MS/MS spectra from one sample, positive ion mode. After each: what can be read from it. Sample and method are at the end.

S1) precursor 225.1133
strong (>30%): 179.1082 [C11H15O2+ (CH2O2 lost)] 165.0926 [C10H13O2+ (C2H4O2 lost)] 119.0858 [C9H11+ (C3H6O4 lost)] 161.0974 [C11H13O+ (CH2O2 + H2O lost)]
medium (5-30%): 121.1020 [C9H13+ (C3H4O4 lost)] 225.1120 [precursor] 191.1053 207.1033 [C12H15O3+ (H2O lost)] 137.0980 133.1008 [C10H13+ (C2H4O4 lost)]
ID: Ion formula C12H17O4+; adduct and structure open. Eluted at 165 s.

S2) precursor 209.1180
strong (>30%): 209.1171 [precursor]
medium (5-30%): 131.0846 [C10H11+ (C2H6O3 lost)] 191.1073 [C12H15O2+ (H2O lost)] 149.0971 [C10H13O+ (C2H4O2 lost)] 121.0647 [C8H9O+ (C4H8O2 lost)] 193.0864 [C11H13O3+ (CH4 lost)] 145.1046 121.1000
weak (<5%): 133.1003 [C10H13+ (C2H4O3 lost)] 153.0551 [C8H9O3+ (C4H8 lost)]
ID: Ion formula C12H17O3+; adduct and structure open. Eluted at 168 s.

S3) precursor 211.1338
strong (>30%): 211.1336 [precursor] 193.1236 [C12H17O2+ (H2O lost)] 133.1021 [C10H13+ (C2H6O3 lost)] 151.1118 [C10H15O+ (C2H4O2 lost)]
medium (5-30%): 193.0859 147.1158 [C11H15+ (CH2O2 + H2O lost)] 155.0712 [C8H11O3+ (C4H8 lost)] 93.0707 [C7H9+ (C5H10O3 lost)] 123.0439 165.0917
ID: [M+H]+ of C12H18O3. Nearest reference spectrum Jasmonic acid, CCC=CCC1C(=O)CCC1CC(=O)O; the fit is partial, so an isomer is as likely. Class: Fatty Acyls. Eluted at 165 s.

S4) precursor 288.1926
strong (>30%): 157.0973 [C7H13N2O2+ (C6H13NO2 lost)] 129.1030 [C6H13N2O+ (C7H13NO3 lost)] 132.1019 [C6H14NO2+ (C7H12N2O2 lost)]
medium (5-30%): 288.1912 [precursor] 86.0964 [C5H12N+] 158.1012
weak (<5%): 130.1229 [C7H16NO+ (C6H10N2O3 lost)] 130.1057 116.0724 112.0779
ID: Likely formula C13H25N3O4 ([M+H]+, ion C13H26N3O4+). Eluted at 136 s.
Possible structures for C13H25N3O4 [M+H]+ (probability): Gly-Val-Leu, CC(C)CC(NC(=O)C(NC(=O)CN)C(C)C)C(=O)O, p=16%; Gly-Leu-Val, CC(C)CC(NC(=O)CN)C(=O)NC(C(=O)O)C(C)C, p=11%; Gly-Val-Ile, CCC(C)C(NC(=O)C(NC(=O)CN)C(C)C)C(=O)O, p=9%; Gly-Ile-Val, CCC(C)C(NC(=O)CN)C(=O)NC(C(=O)O)C(C)C, p=7%; other, p=57%

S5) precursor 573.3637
strong (>30%): 269.1753 [C15H25O4+]
medium (5-30%): 270.1791 251.1651 [C15H23O3+] 233.1554 [C15H21O2+]
weak (<5%): 193.1242 287.1870 179.1077 173.1351 191.1456 133.1009
ID: Ion formula C30H53O10+; adduct and structure open. Eluted at 143 s.

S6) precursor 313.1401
strong (>30%): 253.1193 [C12H17N2O4+ (C2H4O2 lost)] 278.1045 [C14H16NO5+ (H2O + NH3 lost)] 313.1405 [precursor] 236.0935 [C12H14NO4+ (C2H7NO2 lost)]
medium (5-30%): 210.1136 [C11H16NO3+ (C3H5NO3 lost)] 208.1002 250.1066 [C13H16NO4+ (CH5NO2 lost)] 311.1595 260.0914 [C14H14NO4+ (2 H2O + NH3 lost)] 277.1190 [C14H17N2O4+ (2 H2O lost)]
ID: Best ion formula, uncertain: C14H21N2O6+. Eluted at 141 s.

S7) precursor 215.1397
strong (>30%): 154.1234 [C9H16NO+ (CH3NO2 lost)] 172.1344 [C9H18NO2+ (HNCO lost)]
medium (5-30%): 197.1276 [C10H17N2O2+ (H2O lost)] 137.0990 215.1398 [precursor] 109.1032 119.0867 [C9H11+ (CH8N2O3 lost)] 170.1263 155.1258 173.1342
ID: Likely formula C10H18N2O3 ([M+H]+, ion C10H19N2O3+). Eluted at 157 s.
Possible structures for C10H18N2O3 [M+H]+ (probability): Dethiobiotin, CC1NC(=O)NC1CCCCCC(=O)O, p=38%; 2-[1-[(carbamoylamino)methyl]cyclohexyl]acetic acid, NC(=O)NCC1(CC(=O)O)CCCCC1, p=16%; other, p=46%

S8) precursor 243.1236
strong (>30%): 225.1128 [C12H17O4+ (H2O lost)] 179.1077 [C11H15O2+ (CH2O2 + H2O lost)] 165.0918 [C10H13O2+ (C2H6O3 lost)]
medium (5-30%): 119.0858 [C9H11+ (C3H8O5 lost)] 207.1021 [C12H15O3+ (2 H2O lost)] 243.1238 [precursor] 161.0973 [C11H13O+ (CH6O4 lost)] 226.1165 137.0971 [C9H13O+ (C3H6O4 lost)] 189.0919 [C12H13O2+ (3 H2O lost)]
ID: Likely formula C12H18O5 ([M+H]+, ion C12H19O5+). Eluted at 161 s.
Possible structures for C12H18O5 [M+H]+ (probability): O=C(O)CCC12CCCCC1(O)OC(=O)CC2, p=10%; O=C(O)CCC1(CCC(=O)O)CCCCC1=O, p=9%; O=C(O)CCCCC1C(=O)CCC1CC(=O)O (in silico), p=7%; CC1CCC(CC(=O)O)C(CCC(=O)O)C1=O, p=5%; 3-[3-(2-carboxyethyl)-2-oxocyclohexyl]propanoic acid, O=C(O)CCC1CCCC(CCC(=O)O)C1=O, p=4%; other, p=65%

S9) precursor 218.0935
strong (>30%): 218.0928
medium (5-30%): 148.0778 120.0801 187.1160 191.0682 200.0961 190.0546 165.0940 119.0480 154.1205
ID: No confident match or formula. Eluted at 120 s.

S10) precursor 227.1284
strong (>30%): 121.1018 [C9H13+ (C3H6O4 lost)] 227.1298 [precursor] 191.1072 [C12H15O2+ (2 H2O lost)] 209.1181 [C12H17O3+ (H2O lost)] 163.1129 [C11H15O+ (CH2O2 + H2O lost)]
medium (5-30%): 193.1216 135.1173 [C10H15+ (C2H4O4 lost)] 122.1054 149.0988 167.1116
ID: Ion formula C12H19O4+; adduct and structure open. Eluted at 157 s.

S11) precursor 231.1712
strong (>30%): 231.1715 [precursor]
medium (5-30%): 132.1026 [C6H14NO2+ (C5H9NO lost)] 86.0969 [C5H12N+ (C6H11NO3 lost)] 116.0719 [C5H10NO2+ (C6H13NO lost)]
weak (<5%): 185.1649 [C10H21N2O+ (CH2O2 lost)] 214.1447 [C11H20NO3+ (NH3 lost)] 117.0711 [C9H9+ (C2H14N2O3 lost)] 212.0922 184.1033 129.1016 [C6H13N2O+ (C5H10O2 lost)]
ID: Likely formula C11H22N2O3 ([M+H]+, ion C11H23N2O3+). Likely class: Carboxylic acids and derivatives. Eluted at 119 s.
Possible structures for C11H22N2O3 [M+H]+ (probability): 2-(5-aminopentanoylamino)-4-methylpentanoic acid, CC(C)CC(NC(=O)CCCCN)C(=O)O, p=14%; Valylleucine, CC(C)CC(NC(=O)C(N)C(C)C)C(=O)O, p=6%; other, p=80%

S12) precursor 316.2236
strong (>30%): 185.1292 [C9H17N2O2+ (C6H13NO2 lost)] 157.1345 [C8H17N2O+ (C7H13NO3 lost)] 86.0973 [C5H12N+] 314.2086
medium (5-30%): 316.2228 [precursor] 172.1082 [C7H14N3O2+ (C8H16O2 lost)] 132.1042 186.1349 225.0772 245.1870 [C12H25N2O3+ (C3H5NO lost)]
ID: Likely formula C15H29N3O4 ([M+H]+, ion C15H30N3O4+). Eluted at 165 s.
Possible structures for C15H29N3O4 [M+H]+ (probability): Ala-Leu-Leu, CC(C)CC(NC(=O)C(CC(C)C)NC(=O)C(C)N)C(=O)O, p=6%; Ala-Ile-Ile, CCC(C)C(NC(=O)C(NC(=O)C(C)N)C(C)CC)C(=O)O, p=4%; Ala-Leu-Ile, CCC(C)C(NC(=O)C(CC(C)C)NC(=O)C(C)N)C(=O)O, p=3%; Ala-Ile-Leu, CCC(C)C(NC(=O)C(C)N)C(=O)NC(CC(C)C)C(=O)O, p=3%; other, p=84%

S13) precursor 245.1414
strong (>30%): 227.1288 [C12H19O4+ (H2O lost)] 121.1015 [C9H13+ (C3H8O5 lost)] 191.1080 [C12H15O2+ (3 H2O lost)] 181.1229 [C11H17O2+ (CH2O2 + H2O lost)] 163.1130 [C11H15O+ (CH6O4 lost)] 209.1203
medium (5-30%): 228.1315 167.1057 [C10H15O2+ (C2H6O3 lost)] 131.0856 [C10H11+ (C2H10O5 lost)] 122.1054
ID: Likely formula C12H20O5 ([M+H]+, ion C12H21O5+). Eluted at 158 s.

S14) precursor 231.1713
strong (>30%): 231.1711 [precursor] 86.0963 [C5H12N+ (C6H11NO3 lost)]
medium (5-30%): 132.1018 [C6H14NO2+ (C5H9NO lost)] 87.0993 117.0740 116.0704 [C5H10NO2+ (C6H13NO lost)] 185.1646 [C10H21N2O+ (CH2O2 lost)]
weak (<5%): 147.1124 [C6H15N2O2+ (C5H8O lost)] 187.1149 130.0877 [C6H12NO2+ (C5H11NO lost)]
ID: Likely formula C11H22N2O3 ([M+H]+, ion C11H23N2O3+). Likely class: Carboxylic acids and derivatives. Eluted at 109 s.
Possible structures for C11H22N2O3 [M+H]+ (probability): CCCCNCC(=O)NC(C(=O)O)C(C)C, p=30%; Leucylvaline, CC(C)CC(N)C(=O)NC(C(=O)O)C(C)C, p=12%; H-Ile-Val-OH, CCC(C)C(N)C(=O)NC(C(=O)O)C(C)C, p=7%; Valylleucine, CC(C)CC(NC(=O)C(N)C(C)C)C(=O)O, p=4%; other, p=47%

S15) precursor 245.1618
strong (>30%): 245.1617 [precursor] 114.0665 [C4H8N3O+ (C6H13NO2 lost)]
weak (<5%): 228.0688 132.1016 [C6H14NO2+ (C4H7N3O lost)] 203.1395 [C9H19N2O3+ (CH2N2 lost)] 227.1394 228.1345 [C10H18N3O3+ (NH3 lost)] 182.1311 115.0694 86.0971 [C5H12N+ (C5H9N3O3 lost)]
ID: Likely formula C10H20N4O3 ([M+H]+, ion C10H21N4O3+). Likely class: Carboxylic acids and derivatives. Eluted at 116 s.
Possible structures for C10H20N4O3 [M+H]+ (probability): CCC(C)C(NC(=O)CN(C)C(=N)N)C(=O)O, p=7%; CC(C)CC(NC(=O)CN(C)C(=N)N)C(=O)O, p=5%; other, p=88%

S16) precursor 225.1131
strong (>30%): 179.1073 [C11H15O2+ (CH2O2 lost)] 119.0860 [C9H11+ (C3H6O4 lost)] 165.0924 [C10H13O2+ (C2H4O2 lost)]
medium (5-30%): 161.0964 [C11H13O+ (CH2O2 + H2O lost)] 225.1145 [precursor] 207.1028 [C12H15O3+ (H2O lost)] 137.0980 189.0892 133.1019 [C10H13+ (C2H4O4 lost)] 121.1000
ID: Ion formula C12H17O4+; adduct and structure open. Eluted at 160 s.

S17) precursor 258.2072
strong (>30%): 258.2069 [precursor]
medium (5-30%): 240.1966 [C14H26NO2+ (H2O lost)]
weak (<5%): 222.1861 [C14H24NO+ (2 H2O lost)] 241.2006 212.1309 223.1919
ID: Likely formula C14H27NO3 ([M+H]+, ion C14H28NO3+). Eluted at 157 s.
Possible structures for C14H27NO3 [M+H]+ (probability): CC1NC(CCCCCCCC(=O)O)CCC1O, p=21%; other, p=79%

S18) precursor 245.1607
strong (>30%): 245.1616 [precursor] 114.0663 [C4H8N3O+ (C6H13NO2 lost)]
medium (5-30%): 228.0709 182.0640 133.0324 86.0970 [C5H12N+ (C5H9N3O3 lost)]
weak (<5%): 84.0813 [C5H10N+ (C5H11N3O3 lost)] 203.1402 [C9H19N2O3+ (CH2N2 lost)] 182.1309 132.1003
ID: Likely formula C10H20N4O3 ([M+H]+, ion C10H21N4O3+). Likely class: Carboxylic acids and derivatives. Eluted at 114 s.
Possible structures for C10H20N4O3 [M+H]+ (probability): CCC(C)C(NC(=O)CN(C)C(=N)N)C(=O)O, p=7%; CC(C)CC(NC(=O)CN(C)C(=N)N)C(=O)O, p=5%; other, p=88%

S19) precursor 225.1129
strong (>30%): 179.1077 [C11H15O2+ (CH2O2 lost)] 165.0923 [C10H13O2+ (C2H4O2 lost)] 119.0859 [C9H11+ (C3H6O4 lost)] 137.0970 [C9H13O+ (C3H4O3 lost)]
medium (5-30%): 161.0965 [C11H13O+ (CH2O2 + H2O lost)] 207.1009 [C12H15O3+ (H2O lost)] 133.1017 [C10H13+ (C2H4O4 lost)] 147.0809 [C10H11O+ (C2H6O3 lost)] 225.1125 [precursor] 125.0589 [C7H9O2+ (C5H8O2 lost)]
ID: Ion formula C12H17O4+; adduct and structure open. Eluted at 161 s.

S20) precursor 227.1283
strong (>30%): 121.1018 [C9H13+ (C3H6O4 lost)] 227.1291 [precursor]
medium (5-30%): 163.1147 181.1260 109.1000 191.1078 [C12H15O2+ (2 H2O lost)] 183.0946 209.1152 76.0390 123.0789
ID: Ion formula C12H19O4+; adduct and structure open. Eluted at 167 s.

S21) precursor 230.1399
strong (>30%): 230.1396 [precursor] 99.0807 [C6H11O+ (C5H9NO3 lost)]
medium (5-30%): 212.1309 211.1334 81.0709 [C6H9+ (C5H11NO4 lost)] 133.1014 [C10H13+ (CH7NO4 lost)] 151.1154 173.1166 [C9H17O3+ (C2H3NO lost)] 109.1009 [C8H13+ (C3H7NO4 lost)] 193.1209
ID: Ion formula C11H20NO4+; adduct and structure open. Eluted at 167 s.

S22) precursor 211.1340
strong (>30%): 211.1331 [precursor] 133.1019 [C10H13+ (C2H6O3 lost)]
medium (5-30%): 151.1135 [C10H15O+ (C2H4O2 lost)] 193.1233 [C12H17O2+ (H2O lost)] 155.0699 [C8H11O3+ (C4H8 lost)] 147.1190 146.0594 91.0533 [C7H7+ (C5H12O3 lost)]
weak (<5%): 123.1173 [C9H15+ (C3H4O3 lost)] 134.1046
ID: Level 3: C12H18O3 | [M+H]+ | Jasmonic acid or isomer | CCC=CCC1C(=O)CCC1CC(=O)O. Class: Lipids and lipid-like molecules / Fatty Acyls. Eluted at 149 s.

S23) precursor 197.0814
strong (>30%): 179.0707 [C10H11O3+ (H2O lost)] 123.0448 [C7H7O2+ (C3H6O2 lost)]
medium (5-30%): 151.0749 [C9H11O2+ (CH2O2 lost)] 161.0597 [C10H9O2+ (2 H2O lost)] 197.0806 [precursor] 180.0741 164.0474
weak (<5%): 133.0458 133.0651 [C9H9O+ (CH2O2 + H2O lost)] 148.1129
ID: Likely formula C10H12O4 ([M+H]+, ion C10H13O4+). Eluted at 139 s.

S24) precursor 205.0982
strong (>30%): 188.0714 [C11H10NO2+ (NH3 lost)]
medium (5-30%): 146.0606 [C9H8NO+ (C2H5NO lost)] 205.0979 [precursor] 189.0759 144.0812 [C10H10N+ (CH3NO2 lost)] 159.0925 [C10H11N2+ (CH2O2 lost)] 118.0650 [C8H8N+ (C3H5NO2 lost)]
weak (<5%): 132.0832 170.0602 [C11H8NO+ (H2O + NH3 lost)] 143.0746
ID: [M+H]+, C11H12N2O2, NC(Cc1c[nH]c2ccccc12)C(=O)O, Tryptophan [level 2] Ambiguous: O=C(O)CNCc1c[nH]c2ccccc12 fits too. Compound class: Organoheterocyclic compounds / Indoles and derivatives. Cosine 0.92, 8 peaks. Eluted at 109 s.

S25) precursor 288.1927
strong (>30%): 129.1026 [C6H13N2O+ (C7H13NO3 lost)] 157.0976 [C7H13N2O2+ (C6H13NO2 lost)]
medium (5-30%): 132.1024 [C6H14NO2+ (C7H12N2O2 lost)] 288.1910 [precursor] 86.0970 [C5H12N+] 130.1070 116.0701 [C5H10NO2+ (C8H16N2O2 lost)] 270.1778 112.0847 231.1722 [C11H23N2O3+ (C2H3NO lost)]
ID: Likely formula C13H25N3O4 ([M+H]+, ion C13H26N3O4+). Eluted at 134 s.
Possible structures for C13H25N3O4 [M+H]+ (probability): Gly-Val-Leu, CC(C)CC(NC(=O)C(NC(=O)CN)C(C)C)C(=O)O, p=16%; Gly-Leu-Val, CC(C)CC(NC(=O)CN)C(=O)NC(C(=O)O)C(C)C, p=11%; Gly-Val-Ile, CCC(C)C(NC(=O)C(NC(=O)CN)C(C)C)C(=O)O, p=9%; Gly-Ile-Val, CCC(C)C(NC(=O)CN)C(=O)NC(C(=O)O)C(C)C, p=7%; other, p=57%

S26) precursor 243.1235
strong (>30%): 225.1125 [C12H17O4+ (H2O lost)] 179.1082 [C11H15O2+ (CH2O2 + H2O lost)] 165.0918 [C10H13O2+ (C2H6O3 lost)] 207.1021 [C12H15O3+ (2 H2O lost)] 119.0861 [C9H11+ (C3H8O5 lost)]
medium (5-30%): 161.0957 [C11H13O+ (CH6O4 lost)] 137.0963 [C9H13O+ (C3H6O4 lost)] 243.1247 [precursor] 189.0922 [C12H13O2+ (3 H2O lost)] 226.1162
ID: Likely formula C12H18O5 ([M+H]+, ion C12H19O5+). Eluted at 160 s.
Possible structures for C12H18O5 [M+H]+ (probability): O=C(O)CCC12CCCCC1(O)OC(=O)CC2, p=10%; O=C(O)CCC1(CCC(=O)O)CCCCC1=O, p=9%; O=C(O)CCCCC1C(=O)CCC1CC(=O)O (in silico), p=7%; CC1CCC(CC(=O)O)C(CCC(=O)O)C1=O, p=5%; 3-[3-(2-carboxyethyl)-2-oxocyclohexyl]propanoic acid, O=C(O)CCC1CCCC(CCC(=O)O)C1=O, p=4%; other, p=65%

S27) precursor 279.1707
strong (>30%): 86.0964 [C5H12N+ (C10H11NO3 lost)] 279.1718 [precursor]
medium (5-30%): 120.0815 [C8H10N+ (C7H13NO3 lost)] 166.0872 [C9H12NO2+ (C6H11NO lost)] 107.0476 243.0724
weak (<5%): 131.1306 259.1255 114.1034 146.0606 [C9H8NO+ (C6H15NO2 lost)]
ID: Likely formula C15H22N2O3 ([M+H]+, ion C15H23N2O3+). Likely class: Carboxylic acids and derivatives. Eluted at 152 s.
Possible structures for C15H22N2O3 [M+H]+ (probability): H-Ile-Phe, CCC(C)C(N)C(=O)NC(Cc1ccccc1)C(=O)O, p=34%; H-Leu-Phe-OH, CC(C)CC(N)C(=O)NC(Cc1ccccc1)C(=O)O, p=12%; other, p=54%

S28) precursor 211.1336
strong (>30%): 211.1338 [precursor] 193.1233 [C12H17O2+ (H2O lost)]
medium (5-30%): 151.1129 [C10H15O+ (C2H4O2 lost)] 133.1022 [C10H13+ (C2H6O3 lost)] 147.1196 155.0702 [C8H11O3+ (C4H8 lost)] 175.1119 [C12H15O+ (2 H2O lost)] 105.0698 [C8H9+ (C4H10O3 lost)] 135.1156 152.1133
ID: C12H18O3, [M+H]+: Jasmonic acid or an isomer (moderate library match). CCC=CCC1C(=O)CCC1CC(=O)O. Compound class: Lipids and lipid-like molecules / Fatty Acyls. Eluted at 163 s.

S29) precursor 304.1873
strong (>30%): 173.0930 [C7H13N2O3+ (C6H13NO2 lost)] 145.0985 [C6H13N2O2+ (C7H13NO3 lost)] 304.1877 [precursor]
medium (5-30%): 132.1028 [C6H14NO2+ (C7H12N2O3 lost)] 203.1411 [C9H19N2O3+ (C4H7NO2 lost)] 86.0970 [C5H12N+] 285.1272 286.1803 146.0812 [C6H12NO3+ (C7H14N2O2 lost)] 114.0658 [C4H8N3O+ (C9H18O4 lost)]
ID: Likely formula C13H25N3O5 ([M+H]+, ion C13H26N3O5+). Eluted at 116 s.

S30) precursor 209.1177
strong (>30%): 209.1186 [precursor] 131.0869 [C10H11+ (C2H6O3 lost)] 163.1123 [C11H15O+ (CH2O2 lost)] 149.0985
medium (5-30%): 191.1081 [C12H15O2+ (H2O lost)] 107.0859 [C8H11+ (C4H6O3 lost)] 149.0626 121.1027 [C9H13+ (C3H4O3 lost)] 153.0565 145.0992
ID: Ion formula C12H17O3+; adduct and structure open. Eluted at 167 s.

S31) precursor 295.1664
strong (>30%): 136.0773 [C8H10NO+ (C7H13NO3 lost)] 295.1653 [precursor]
medium (5-30%): 86.0960 [C5H12N+] 182.0139 278.1411 [C15H20NO4+ (NH3 lost)] 119.0518 249.1595 [C14H21N2O2+ (CH2O2 lost)] 293.1531 172.1317 137.0808
ID: Likely formula C15H22N2O4 ([M+H]+, ion C15H23N2O4+). Likely class: Carboxylic acids and derivatives. Eluted at 130 s.

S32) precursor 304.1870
strong (>30%): 173.0934 [C7H13N2O3+ (C6H13NO2 lost)] 145.0980 [C6H13N2O2+ (C7H13NO3 lost)] 304.1881 [precursor]
medium (5-30%): 132.1024 [C6H14NO2+ (C7H12N2O3 lost)] 203.1407 [C9H19N2O3+ (C4H7NO2 lost)] 86.0956 [C5H12N+] 286.1750 [C13H24N3O4+ (H2O lost)] 302.1674 174.0948 101.0714 [C4H9N2O+]
ID: Best ion formula, uncertain: C13H26N3O5+. Another ion of the same compound would help confirm this. Eluted at 115 s.

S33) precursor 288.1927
strong (>30%): 157.0976 [C7H13N2O2+ (C6H13NO2 lost)] 129.1031 [C6H13N2O+ (C7H13NO3 lost)] 132.1020 [C6H14NO2+ (C7H12N2O2 lost)]
medium (5-30%): 288.1914 [precursor] 86.0959 [C5H12N+] 158.1004
weak (<5%): 143.1196 [C7H15N2O+ (C6H11NO3 lost)] 133.1040 270.1830 130.1073
ID: Likely formula C13H25N3O4 ([M+H]+, ion C13H26N3O4+). Eluted at 134 s.
Possible structures for C13H25N3O4 [M+H]+ (probability): Gly-Val-Leu, CC(C)CC(NC(=O)C(NC(=O)CN)C(C)C)C(=O)O, p=16%; Gly-Leu-Val, CC(C)CC(NC(=O)CN)C(=O)NC(C(=O)O)C(C)C, p=11%; Gly-Val-Ile, CCC(C)C(NC(=O)C(NC(=O)CN)C(C)C)C(=O)O, p=9%; Gly-Ile-Val, CCC(C)C(NC(=O)CN)C(=O)NC(C(=O)O)C(C)C, p=7%; other, p=57%

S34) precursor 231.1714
strong (>30%): 231.1710 [precursor]
medium (5-30%): 132.1020 [C6H14NO2+ (C5H9NO lost)]
weak (<5%): 86.0966 [C5H12N+ (C6H11NO3 lost)] 116.0705 [C5H10NO2+ (C6H13NO lost)] 185.1660 [C10H21N2O+ (CH2O2 lost)] 213.1596 [C11H21N2O2+ (H2O lost)] 214.1430 [C11H20NO3+ (NH3 lost)] 117.0746 133.1041 212.0896
ID: Likely formula C11H22N2O3 ([M+H]+, ion C11H23N2O3+). Likely class: Carboxylic acids and derivatives. Eluted at 118 s.
Possible structures for C11H22N2O3 [M+H]+ (probability): Valylleucine, CC(C)CC(NC(=O)C(N)C(C)C)C(=O)O, p=7%; ValylIsoleucine, CCC(C)C(NC(=O)C(N)C(C)C)C(=O)O, p=7%; Leucylvaline, CC(C)CC(N)C(=O)NC(C(=O)O)C(C)C, p=5%; CCCCNCC(=O)NC(C(=O)O)C(C)C, p=3%; 2-(5-aminopentanoylamino)-4-methylpentanoic acid, CC(C)CC(NC(=O)CCCCN)C(=O)O, p=3%; other, p=75%

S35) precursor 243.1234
strong (>30%): 225.1125 [C12H17O4+ (H2O lost)] 179.1073 [C11H15O2+ (CH2O2 + H2O lost)] 165.0921 [C10H13O2+ (C2H6O3 lost)]
medium (5-30%): 119.0863 [C9H11+ (C3H8O5 lost)] 207.1019 [C12H15O3+ (2 H2O lost)] 161.0977 [C11H13O+ (CH6O4 lost)] 243.1234 [precursor] 137.0968 [C9H13O+ (C3H6O4 lost)] 189.0916 [C12H13O2+ (3 H2O lost)] 226.1155
ID: Likely formula C12H18O5 ([M+H]+, ion C12H19O5+). Eluted at 163 s.
Possible structures for C12H18O5 [M+H]+ (probability): O=C(O)CCC12CCCCC1(O)OC(=O)CC2, p=10%; O=C(O)CCC1(CCC(=O)O)CCCCC1=O, p=9%; O=C(O)CCCCC1C(=O)CCC1CC(=O)O (in silico), p=7%; CC1CCC(CC(=O)O)C(CCC(=O)O)C1=O, p=5%; 3-[3-(2-carboxyethyl)-2-oxocyclohexyl]propanoic acid, O=C(O)CCC1CCCC(CCC(=O)O)C1=O, p=4%; other, p=65%

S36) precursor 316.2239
strong (>30%): 185.1286 [C9H17N2O2+ (C6H13NO2 lost)] 314.2089 157.1340 [C8H17N2O+ (C7H13NO3 lost)] 86.0966 [C5H12N+] 316.2248 [precursor]
medium (5-30%): 245.1874 [C12H25N2O3+ (C3H5NO lost)] 172.1102 132.1051 225.0810 201.1247 [C9H17N2O3+ (C6H13NO lost)]
ID: Likely formula C15H29N3O4 ([M+H]+, ion C15H30N3O4+). Eluted at 166 s.
Possible structures for C15H29N3O4 [M+H]+ (probability): Ala-Leu-Leu, CC(C)CC(NC(=O)C(CC(C)C)NC(=O)C(C)N)C(=O)O, p=6%; Ala-Ile-Ile, CCC(C)C(NC(=O)C(NC(=O)C(C)N)C(C)CC)C(=O)O, p=4%; Ala-Leu-Ile, CCC(C)C(NC(=O)C(CC(C)C)NC(=O)C(C)N)C(=O)O, p=3%; Ala-Ile-Leu, CCC(C)C(NC(=O)C(C)N)C(=O)NC(CC(C)C)C(=O)O, p=3%; other, p=84%

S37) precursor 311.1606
strong (>30%): 311.1608 [precursor]
medium (5-30%): 140.0714 [C7H10NO2+ (C8H13NO3 lost)] 84.0810 [C5H10N+]
weak (<5%): 125.0470 309.1919 269.1513 [C13H21N2O4+ (C2H2O lost)] 126.0926 [C7H12NO+ (C8H11NO4 lost)] 309.1445 130.0885 136.0786
ID: Likely formula C15H22N2O5 ([M+H]+, ion C15H23N2O5+). Eluted at 114 s.

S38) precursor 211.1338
strong (>30%): 211.1340 [precursor] 133.1009 [C10H13+ (C2H6O3 lost)] 151.1130 [C10H15O+ from *C1CCC(=O)C1CC=CCC]
medium (5-30%): 193.1227 [C12H17O2+ (H2O lost)] 147.1174 [C11H15+ (CH2O2 + H2O lost)] 155.0690 165.1277 [C11H17O+ (CH2O2 lost)] 175.1110 [C12H15O+ (2 H2O lost)]
weak (<5%): 135.1165 119.0868 [C9H11+ (C3H8O3 lost)]
ID: Neutral formula C12H18O3 ([M+H]+); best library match Jasmonic acid, SMILES CCC=CCC1C(=O)CCC1CC(=O)O. (Fatty Acyls). Eluted at 162 s.

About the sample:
Sample origin: Mus musculus
Mass spectrometer: maXis
Preparation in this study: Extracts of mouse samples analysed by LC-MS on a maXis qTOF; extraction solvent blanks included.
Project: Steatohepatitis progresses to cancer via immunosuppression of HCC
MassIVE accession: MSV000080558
